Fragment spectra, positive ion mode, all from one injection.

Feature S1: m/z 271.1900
# >50%
179.1429 [C12H19O+ (C3H8O3 lost)]; 207.1379 [C13H19O2+ (C2H8O2 lost)]; 239.1642 [C14H23O3+ (CH4O lost)]
# 20-50%
67.0543 [C5H7+]; 69.0699 [C5H9+]; 81.0698 [C6H9+]; 93.0700 [C7H9+]; 95.0855 [C7H11+]; 109.1010 [C8H13+]; 119.0854 [C9H11+]; 133.1011 [C10H13+]; 147.1169 [C11H15+]; 161.1325 [C12H17+]; 189.1273 [C13H17O+ (C2H10O3 lost)]; 235.1693 [C15H23O2+ (2 H2O lost)]
# 5-20%
55.0545 [C4H7+]; 83.0854 [C6H11+]; 91.0543 [C7H7+]; 105.0699 [C8H9+]; 107.0855 [C8H11+]; 121.1011; 123.0803 [C8H11O+]; 135.1166 [C10H15+]; 137.0961 [C9H13O+]; 175.1479 [C13H19+ (C2H8O4 lost)]; 189.1634 [C14H21+ (CH6O4 lost)]; 211.1690 [C13H23O2+ (C2H4O2 lost)]; 221.1539 [C14H21O2+ (CH6O2 lost)]
-> Likely formula C15H26O4 ([M+H]+, ion C15H27O4+). (p = 0.86). RT 3.5 min.

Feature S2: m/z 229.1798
# >50%
81.0698 [C6H9+]; 83.0854 [C6H11+]; 95.0855 [C7H11+]; 109.1011 [C8H13+]; 229.1793 [C13H25O3+ (precursor)]
# 20-50%
67.0542 [C5H7+]; 69.0699 [C5H9+]; 165.1639; 175.1480 [C13H19+ (3 H2O lost)]
# 5-20%
55.0544 [C4H7+]; 57.0337 [C3H5O+]; 57.0702 [C4H9+]; 71.0492 [C4H7O+]; 85.0648 [C5H9O+]; 93.0698 [C7H9+]; 97.1012 [C7H13+]; 105.0700 [C8H9+]; 107.0855 [C8H11+]; 111.0803 [C7H11O+]; 119.0856 [C9H11+]; 123.1166 [C9H15+]; 133.1011 [C10H13+ (C3H12O3 lost)]; 135.1165 [C10H15+ (C3H10O3 lost)]; 137.0957; 147.1167 [C11H15+ (C2H10O3 lost)]; 151.1117 [C10H15O+ (C3H10O2 lost)]; 183.1742; 211.1324
-> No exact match. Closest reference: 12-Hydroxy lauric acid, O=C(O)CCCCCCCCCCCO ([M+H]+ 217.1798), shifted by +12.0000 (+C). Likely C13H24O3, observed as [M+H]+. The formula is firmer than the structure. RT 3.6 min.

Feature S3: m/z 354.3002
# >50%
354.3003 [C21H40NO3+ (precursor)]
# 20-50%
112.0755 [C6H10NO+]
# 5-20%
197.1772; 255.1826
# <5%
58.0653 [C3H8N+]; 86.0600 [C4H8NO+]; 98.0600 [C5H8NO+]; 113.0834; 126.0911; 184.1691; 198.1848; 242.1749; 256.1904
-> The ion is C21H40NO3+. (p = 0.98). RT 3.7 min.

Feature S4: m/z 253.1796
# >50%
121.1011
# 20-50%
81.0698 [C6H9+]; 85.0648 [C5H9O+]; 93.0700 [C7H9+]; 95.0856 [C7H11+]; 105.0699 [C8H9+]; 107.0855 [C8H11+]; 109.1012 [C8H13+]; 119.0856 [C9H11+]; 123.0439 [C7H7O2+]; 133.1010 [C10H13+]; 159.1170 [C12H15+ (C3H10O3 lost)]; 175.1481 [C13H19+ (C2H6O3 lost)]; 199.1479 [C15H19+ (3 H2O lost)]; 217.1590 [C15H21O+ (2 H2O lost)]; 235.1693 [C15H23O2+ (H2O lost)]
# 5-20%
67.0542 [C5H7+]; 69.0700 [C5H9+]; 79.0541 [C6H7+]; 98.9843; 109.0647 [C7H9O+]; 127.0753 [C7H11O2+]; 147.1171 [C11H15+]; 153.0910 [C9H13O2+]; 157.1012 [C12H13+ (C3H12O3 lost)]; 177.1277 [C12H17O+ (C3H8O2 lost)]; 179.1066 [C11H15O2+ (C4H10O lost)]; 189.1633 [C14H21+ (CH2O2 + H2O lost)]
-> Likely formula C15H24O3 ([M+H]+, ion C15H25O3+). (p = 0.93). RT 3.6 min.
Chance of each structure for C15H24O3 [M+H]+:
- 15% tricinonoic acid, C=C(C=CC(CCC(C)=O)C(C)C)CCC(=O)O
- 8% 7-methylidene-10-oxo-4-propan-2-ylundec-5-enoic acid, C=C(C=CC(CCC(=O)O)C(C)C)CCC(C)=O
- 77% something else

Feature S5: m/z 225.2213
# >50%
57.0701 [C4H9+]; 71.0855 [C5H11+]; 81.0698 [C6H9+]; 95.0855 [C7H11+]
# 20-50%
67.0543 [C5H7+]; 69.0699 [C5H9+]; 109.1011 [C8H13+]; 123.1167 [C9H15+]; 127.1116 [C8H15O+ (C7H14 lost)]; 133.1011; 141.1272 [C9H17O+ (C6H12 lost)]; 147.1168; 165.1273; 193.1222; 225.2209 [C15H29O+ (precursor)]
# 5-20%
55.0545 [C4H7+]; 83.0855 [C6H11+]; 85.0647 [C5H9O+]; 91.0543; 93.0699 [C7H9+]; 97.1012 [C7H13+]; 105.0699; 109.0647; 119.0854; 123.0802; 151.1117; 175.1117; 207.1379
-> The ion is C15H29O+. (p = 0.99). RT 3.6 min.

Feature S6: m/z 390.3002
# >50%
337.2529 [C24H33O+ (2 H2O + NH3 lost)]; 355.2636 [C24H35O2+ (H2O + NH3 lost)]; 372.2899 [C24H38NO2+ (H2O lost)]
# 20-50%
319.2427 [C24H31+ (H9NO3 lost)]; 354.2795 [C24H36NO+ (2 H2O lost)]
# 5-20%
76.0757; 81.0699 [C6H9+]; 93.0700 [C7H9+]; 95.0857 [C7H11+]; 100.0758 [C5H10NO+]; 105.0698 [C8H9+]; 107.0855 [C8H11+]; 119.0856 [C9H11+]; 121.1012; 133.1010 [C10H13+]; 145.1012 [C11H13+]; 147.1169 [C11H15+]; 157.1012 [C12H13+]; 159.1172 [C12H15+]; 171.1169 [C13H15+]; 173.1323 [C13H17+]; 185.1325 [C14H17+]; 199.1476 [C15H19+]; 211.1481 [C16H19+]; 213.1637 [C16H21+]; 227.1795 [C17H23+]; 229.1591 [C16H21O+]; 241.1588
-> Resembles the [M+H-H2O]+ spectrum of glycocholic acid (CC(CCC(=O)NCC(=O)O)C1CCC2C3C(O)CC4CC(O)CCC4(C)C3CC(O)C12C, m/z 448.3057); the precursor differs by -C2H2O2. That gives C24H40NO3+. The formula is firmer than the structure. RT 3.7 min.

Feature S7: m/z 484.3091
# >50%
126.0219 [C2H8NO3S+]; 466.2986 [C26H44NO4S+ (H2O lost)]
# 20-50%
323.2736 [C24H35+]; 341.2843 [C24H37O+]
# 5-20%
67.0544 [C5H7+]; 81.0699 [C6H9+]; 85.0647 [C5H9O+]; 93.0701 [C7H9+]; 95.0857 [C7H11+]; 105.0698 [C8H9+]; 107.0856 [C8H11+]; 109.1012 [C8H13+]; 119.0858 [C9H11+]; 121.1012; 133.1013 [C10H13+]; 135.1168 [C10H15+]; 147.1171 [C11H15+]; 149.1328 [C11H17+]; 159.1173 [C12H15+]; 161.1326 [C12H17+]; 163.1482 [C12H19+]; 177.1276 [C12H17O+]; 187.1482 [C14H19+]; 208.0637 [C7H14NO4S+ from *C(C)CCC(=O)NCCS(=O)(=O)O]; 213.1642 [C16H21+]
# <5%
145.1013 [C11H13+]; 215.1796 [C16H23+]; 227.1797 [C17H23+]
-> Neutral formula C26H45NO5S ([M+H]+); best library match Taurolithocholic acid, SMILES CC(CCC(=O)NCCS(=O)(=O)O)C1CCC2C3CCC4CC(O)CCC4(C)C3CCC12C. RT 3.6 min.

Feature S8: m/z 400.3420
# >50%
382.3316 [C23H44NO3+ (H2O lost)]
# 20-50%
112.0756 [C6H10NO+]; 400.3420 [C23H46NO4+ (precursor)]
# 5-20%
197.1773
# <5%
58.0654; 76.0756; 98.0601; 113.0834; 283.2141
-> The ion is C23H46NO4+. Likely class: Fatty Acyls. (p = 0.99). RT 3.6 min.

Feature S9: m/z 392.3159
# >50%
339.2685 [C24H35O+ (2 H2O + NH3 lost)]; 356.2950 [C24H38NO+ (2 H2O lost)]
# 20-50%
321.2581 [C24H33+ (H9NO3 lost)]
# 5-20%
81.0699 [C6H9+]; 93.0698 [C7H9+]; 95.0856 [C7H11+]; 100.0757 [C5H10NO+]; 105.0700 [C8H9+]; 107.0855 [C8H11+]; 109.1011 [C8H13+]; 119.0855 [C9H11+]; 121.1011; 133.1012 [C10H13+]; 135.1167 [C10H15+]; 145.1012 [C11H13+]; 147.1169 [C11H15+]; 149.0235 [C8H5O3+]; 149.1328 [C11H17+]; 159.1169 [C12H15+]; 161.1326 [C12H17+]; 175.1480 [C13H19+]; 187.1479 [C14H19+]; 201.1634 [C15H21+]; 203.1434 [C14H19O+]; 211.1480 [C16H19+]; 215.1797 [C16H23+]; 229.1590; 229.1947 [C17H25+]
-> The ion is C24H42NO3+. Likely class: Steroids and steroid derivatives. (p = 0.93). RT 3.7 min.

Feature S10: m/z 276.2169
# >50%
241.1798 [C14H25O3+ (H2O + NH3 lost)]
# 20-50%
57.0701 [C4H9+]; 71.0855 [C5H11+]; 81.0698 [C6H9+]; 141.1273 [C9H17O+]; 163.1481 [C12H19+]; 181.1585 [C12H21O+ (C2H9NO3 lost)]
# 5-20%
55.0545 [C4H7+]; 56.9650; 67.0543 [C5H7+]; 69.0699 [C5H9+]; 79.0541 [C6H7+]; 83.0854 [C6H11+]; 93.0700 [C7H9+]; 95.0856 [C7H11+]; 107.0854 [C8H11+]; 111.0439 [C6H7O2+]; 121.1011; 123.1168 [C9H15+]; 129.0544 [C6H9O3+]; 177.1637 [C13H21+ (CH9NO4 lost)]; 199.1692 [C12H23O2+ (C2H7NO2 lost)]; 223.1693 [C14H23O2+ (2 H2O + NH3 lost)]; 271.1205
# <5%
83.0491 [C5H7O+]; 97.1014 [C7H13+]; 109.1012 [C8H13+]; 135.1165
-> Likely formula C14H26O4 ([M+NH4]+, ion C14H30NO4+). (p = 0.99). RT 3.5 min.
Chance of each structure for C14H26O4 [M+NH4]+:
- 8% CCCCCCCC(O)C1CCC(CC(=O)O)O1 (in silico)
- 3% CCCCCCCC(O)C(O)CC1CCC(=O)O1 (in silico)
- 89% something else

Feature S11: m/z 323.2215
# >50%
323.2213 [C19H31O4+ (precursor)]
# 20-50%
57.0701; 305.2112 [C19H29O3+ (H2O lost)]
# 5-20%
55.0545 [C4H7+]; 67.0543 [C5H7+]; 69.0699 [C5H9+]; 79.0542 [C6H7+]; 81.0699 [C6H9+]; 85.0647 [C5H9O+]; 93.0699 [C7H9+]; 95.0492 [C6H7O+]; 95.0856 [C7H11+]; 97.0648 [C6H9O+]; 105.0697 [C8H9+]; 107.0856 [C8H11+]; 109.0646 [C7H9O+]; 109.1011 [C8H13+]; 119.0854 [C9H11+]; 121.0646 [C8H9O+]; 121.1012; 123.0441; 151.1120 [C10H15O+]; 163.1113 [C11H15O+]; 189.1271 [C13H17O+]; 193.1219 [C12H17O2+]; 221.1532; 277.2162 [C18H29O2+ (CH2O2 lost)]; 295.2262
-> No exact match. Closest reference: FA 18:2;O3 ([M+H-2H2O]+ 293.2111), shifted by +30.0106 (+CH2O). That gives C19H31O4+. The link is tentative. RT 3.7 min.

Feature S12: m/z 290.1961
# >50%
227.1279 [C12H19O4+ (C2H9NO lost)]
# 20-50%
111.0440 [C6H7O2+]; 163.1118 [C11H15O+]; 181.1222 [C11H17O2+]; 191.1065 [C12H15O2+ (C2H13NO3 lost)]; 209.1172 [C12H17O3+ (C2H11NO2 lost)]; 241.1433
# 5-20%
67.0543; 83.0491 [C5H7O+]; 93.0699 [C7H9+]; 109.1011 [C8H13+]; 111.0803 [C7H11O+]; 121.1010; 135.1167 [C10H15+]; 145.1015 [C11H13+]; 153.1275 [C10H17O+]; 173.0962 [C12H13O+]
# <5%
55.0181; 55.0544; 79.0541 [C6H7+]; 81.0698; 95.0854 [C7H11+]; 97.0645 [C6H9O+]; 107.0854 [C8H11+]; 115.0388; 119.0856 [C9H11+]; 149.0970 [C10H13O+]; 209.0606
-> Level 3: related to the [M+NH4]+ ion of 4-Oxododecanedioic acid, O=C(O)CCCCCCCC(=O)CCC(=O)O, with +C2H4 (+28.0313 Da). That gives C14H24O5 ([M+NH4]+). Probably C2H4 more (chain two carbons longer, or two methyls); the site is not known. Treat the relationship as a lead only. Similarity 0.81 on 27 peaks. RT 3.5 min.

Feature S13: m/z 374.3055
# >50%
339.2684 [C24H35O+ (H2O + NH3 lost)]; 356.2953 [C24H38NO+ (H2O lost)]
# 20-50%
321.2579 [C24H33+ (2 H2O + NH3 lost)]
# 5-20%
67.0543 [C5H7+]; 81.0698 [C6H9+]; 93.0699 [C7H9+]; 95.0856 [C7H11+]; 100.0758 [C5H10NO+]; 105.0699 [C8H9+]; 107.0855 [C8H11+]; 109.1011 [C8H13+]; 119.0855 [C9H11+]; 121.1010; 133.1010 [C10H13+]; 135.1167 [C10H15+]; 145.1012 [C11H13+]; 147.1168 [C11H15+]; 149.1325 [C11H17+]; 159.1170 [C12H15+]; 161.1326 [C12H17+]; 175.1482 [C13H19+]; 177.1275 [C12H17O+]; 187.1478 [C14H19+]; 201.1634 [C15H21+]; 203.1431 [C14H19O+]; 211.1478; 215.1796 [C16H23+]; 229.1591 [C16H21O+]
-> Tentative composition C24H40NO2+. (p = 0.70). RT 3.7 min.

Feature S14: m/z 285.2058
# >50%
67.0543 [C5H7+]; 81.0698 [C6H9+]; 93.0700 [C7H9+]; 95.0855 [C7H11+]; 119.0855 [C9H11+]; 221.1539; 249.1848 [C16H25O2+ (2 H2O lost)]; 253.1797
# 20-50%
55.0545 [C4H7+]; 69.0699 [C5H9+]; 79.0542 [C6H7+]; 83.0855 [C6H11+]; 91.0543 [C7H7+]; 105.0699 [C8H9+]; 107.0856 [C8H11+]; 109.0647 [C7H9O+]; 109.1010 [C8H13+]; 121.1011; 133.1009 [C10H13+]; 137.0960 [C9H13O+]; 147.1167 [C11H15+]; 161.1322; 175.1481 [C13H19+]; 189.1636 [C14H21+ (C2H8O4 lost)]; 203.1432; 203.1793 [C15H23+ (CH6O4 lost)]; 221.1888; 267.1963 [C16H27O3+ (H2O lost)]
-> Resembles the [M+H]+ spectrum of Acaranoic acid (CCCCCCCCCCC1CC(C(=O)O)C(C)C(=O)O1, m/z 299.2217); the precursor differs by -CH2. That gives C16H28O4 ([M+H]+). The formula is firmer than the structure. RT 3.7 min.

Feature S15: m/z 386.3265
# >50%
354.3006 [C21H40NO3+ (CH4O lost)]
# 20-50%
58.0654 [C3H8N+]; 112.0756 [C6H10NO+]
# 5-20%
76.0757 [C3H10NO+]; 197.1775; 368.2797; 386.3269 [C22H44NO4+ (precursor)]
# <5%
85.1012; 86.0600; 98.0601; 113.0836; 184.1697; 242.1748; 255.1832; 256.1906
-> The ion is C22H44NO4+. (p = 0.92). RT 3.6 min.

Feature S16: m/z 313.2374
# >50%
57.0701 [C4H9+]; 81.0698 [C6H9+]; 95.0856 [C7H11+]
# 20-50%
67.0543 [C5H7+]; 69.0699 [C5H9+]; 71.0855 [C5H11+]; 91.0543 [C7H7+]; 93.0700 [C7H9+]; 109.1011 [C8H13+]; 119.0855 [C9H11+]; 121.1011; 127.1117 [C8H15O+]; 133.1012 [C10H13+]; 137.0961 [C9H13O+]; 139.1116 [C9H15O+]; 141.1273 [C9H17O+]; 193.1586; 277.2159 [C18H29O2+ (2 H2O lost)]
# 5-20%
55.0181; 55.0545 [C4H7+]; 79.0542 [C6H7+]; 105.0698 [C8H9+]; 107.0855 [C8H11+]; 123.1168 [C9H15+]; 125.0960 [C8H13O+]; 151.1117 [C10H15O+]; 249.2215; 253.2159
-> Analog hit: FA 18:3;O | [M+H]+ | delta +18.0106 | +H2O. That gives C18H33O4+. Treat the relationship as a lead only. RT 3.8 min.

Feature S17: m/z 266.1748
# >50%
57.0701 [C4H9+]; 85.0648 [C5H9O+]; 164.1069 [C10H14NO+]; 266.1743 [C15H24NO3+ (precursor)]
# 20-50%
120.0808 [C8H10N+]; 182.1174 [C10H16NO2+ (C5H8O lost)]; 230.1540 [C15H20NO+ (2 H2O lost)]; 248.1642 [C15H22NO2+ (H2O lost)]
# 5-20%
136.1120 [C9H14N+]
# <5%
56.9648; 67.0540; 69.0698; 81.0695; 94.0651; 109.1010; 136.0747; 146.0958; 186.1263; 204.1378; 220.1682
-> The ion is C15H24NO3+. (p = 0.99). RT 3.5 min.

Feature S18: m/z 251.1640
# >50%
135.0803 [C9H11O+]; 191.1428 [C13H19O+ (C2H4O2 lost)]; 251.1640 [C15H23O3+ (precursor)]
# 20-50%
93.0700 [C7H9+]; 107.0855 [C8H11+]; 149.0961 [C10H13O+]; 195.1015 [C11H15O3+ (C4H8 lost)]; 233.1537 [C15H21O2+ (H2O lost)]
# 5-20%
55.0545 [C4H7+]; 67.0542 [C5H7+]; 69.0700 [C5H9+]; 71.0855 [C5H11+]; 79.0542 [C6H7+]; 81.0698 [C6H9+]; 95.0855 [C7H11+]; 97.0648 [C6H9O+]; 105.0697 [C8H9+]; 109.0644 [C7H9O+]; 109.1011 [C8H13+]; 121.0648 [C8H9O+]; 121.1012; 131.0856 [C10H11+]; 145.1009 [C11H13+]; 177.0913 [C11H13O2+ (C4H10O lost)]; 187.1474 [C14H19+ (CH2O2 + H2O lost)]; 189.1269 [C13H17O+ (C2H6O2 lost)]; 191.1788; 205.1591 [C14H21O+ (CH2O2 lost)]
-> Likely formula C15H22O3 ([M+H]+, ion C15H23O3+). (p = 0.73). RT 3.5 min.

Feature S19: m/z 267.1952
# >50%
69.0699 [C5H9+]; 81.0698 [C6H9+]; 95.0856 [C7H11+]; 109.0647 [C7H9O+]; 137.0596 [C8H9O2+]; 139.1116 [C9H15O+]; 249.1848 [C16H25O2+ (H2O lost)]
# 20-50%
55.0181 [C3H3O+]; 55.0545 [C4H7+]; 57.0702 [C4H9+]; 67.0543 [C5H7+]; 79.0542 [C6H7+]; 83.0855 [C6H11+]; 91.0543 [C7H7+]; 93.0700 [C7H9+]; 95.0492 [C6H7O+]; 105.0699 [C8H9+]; 107.0854 [C8H11+]; 109.1011 [C8H13+]; 119.0855 [C9H11+]; 121.1011; 133.1011 [C10H13+]; 147.1170 [C11H15+]; 165.0909 [C10H13O2+]; 203.1794 [C15H23+ (CH2O2 + H2O lost)]; 221.1900 [C15H25O+ (CH2O2 lost)]; 249.1484; 267.1951 [C16H27O3+ (precursor)]
-> The ion is C16H27O3+. (p = 0.99) May be an in-source fragment of S14. RT 3.8 min.

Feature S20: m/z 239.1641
# >50%
89.0597
# 20-50%
57.0701 [C4H9+]; 69.0335 [C4H5O+]; 69.0699 [C5H9+]; 95.0855 [C7H11+]; 133.0859; 207.1380 [C13H19O2+ (CH4O lost)]
# 5-20%
55.0545 [C4H7+]; 67.0543 [C5H7+]; 81.0698 [C6H9+]; 83.0854 [C6H11+]; 85.0648 [C5H9O+]; 91.0542 [C7H7+]; 93.0700 [C7H9+]; 105.0699 [C8H9+]; 107.0855 [C8H11+]; 109.1012 [C8H13+]; 119.0855 [C9H11+]; 121.1013; 123.0804 [C8H11O+]; 133.1009 [C10H13+]; 137.0961 [C9H13O+]; 147.1169 [C11H15+ (C3H8O3 lost)]; 161.1326 [C12H17+ (C2H6O3 lost)]; 165.1275 [C11H17O+ (C3H6O2 lost)]; 179.1430 [C12H19O+ (C2H4O2 lost)]; 189.1275 [C13H17O+ (CH6O2 lost)]; 239.1656 [C14H23O3+ (precursor)]
-> The ion is C14H23O3+. (p = 0.98). RT 3.8 min.

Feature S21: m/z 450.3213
# >50%
414.3003 [C26H40NO3+ (2 H2O lost)]
# 20-50%
76.0393 [C2H6NO2+]; 201.1633 [C15H21+]; 321.2579 [C24H33+]; 339.2682 [C24H35O+]
# 5-20%
81.0699 [C6H9+]; 85.0646 [C5H9O+]; 93.0700 [C7H9+]; 95.0856 [C7H11+]; 107.0855 [C8H11+]; 109.1010 [C8H13+]; 119.0855 [C9H11+]; 121.1012; 133.1012 [C10H13+]; 135.1166 [C10H15+]; 145.1016 [C11H13+]; 147.1169 [C11H15+]; 149.1323 [C11H17+]; 158.0813 [C7H12NO3+]; 159.1169 [C12H15+]; 161.1327 [C12H17+]; 175.1486 [C13H19+]; 177.1275 [C12H17O+]; 185.1328 [C14H17+]; 189.1639 [C14H21+]; 199.1486 [C15H19+]; 211.1474 [C16H19+]; 215.1799 [C16H23+]
-> C26H43NO5, seen as [M+H]+. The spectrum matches Glycoursodeoxycholic acid, C1C(O)C2C(CCC3(C)C(C(C)CCC(=O)NCC(=O)O)CCC23)C2(C)CCC(O)CC12 (MSI level 2). Could also be glycodeoxycholic acid (CC(CCC(=O)NCC(=O)O)C1CCC2C3CCC4CC(O)CCC4(C)C3CC(O)C12C). RT 3.5 min.

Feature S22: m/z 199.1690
# >50%
69.0699 [C5H9+]; 81.0699 [C6H9+]; 83.0855 [C6H11+]; 125.0024; 149.1326 [C11H17+ (CH6O2 lost)]; 167.1431 [C11H19O+ (CH4O lost)]
# 20-50%
55.0545 [C4H7+]; 57.0337 [C3H5O+]; 57.0702 [C4H9+]; 67.0543 [C5H7+]; 71.0492 [C4H7O+]; 74.0964; 93.0700 [C7H9+]; 95.0856 [C7H11+]; 97.0076; 97.0648 [C6H9O+]; 97.1013 [C7H13+]; 106.9919; 107.0856 [C8H11+ (C4H12O2 lost)]; 109.1010 [C8H13+ (C4H10O2 lost)]; 111.0805 [C7H11O+ (C5H12O lost)]; 121.1011; 158.0030; 176.0134
# 5-20%
85.0648 [C5H9O+]; 100.0757; 125.0960 [C8H13O+ (C4H10O lost)]; 199.1685 [C12H23O2+ (precursor)]
-> Likely formula C12H22O2 ([M+H]+, ion C12H23O2+). (p = 0.92). RT 3.6 min.

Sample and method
Source: Labrenzia alba
Instrument: Q Exactive Plus
Preparation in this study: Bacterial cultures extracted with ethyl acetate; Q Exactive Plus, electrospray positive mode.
Method: Q Exactive Plus, positive ESI
Extract: ethyl acetate
Material: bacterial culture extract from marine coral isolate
Data set: 18 Bacterial Strains 03092020
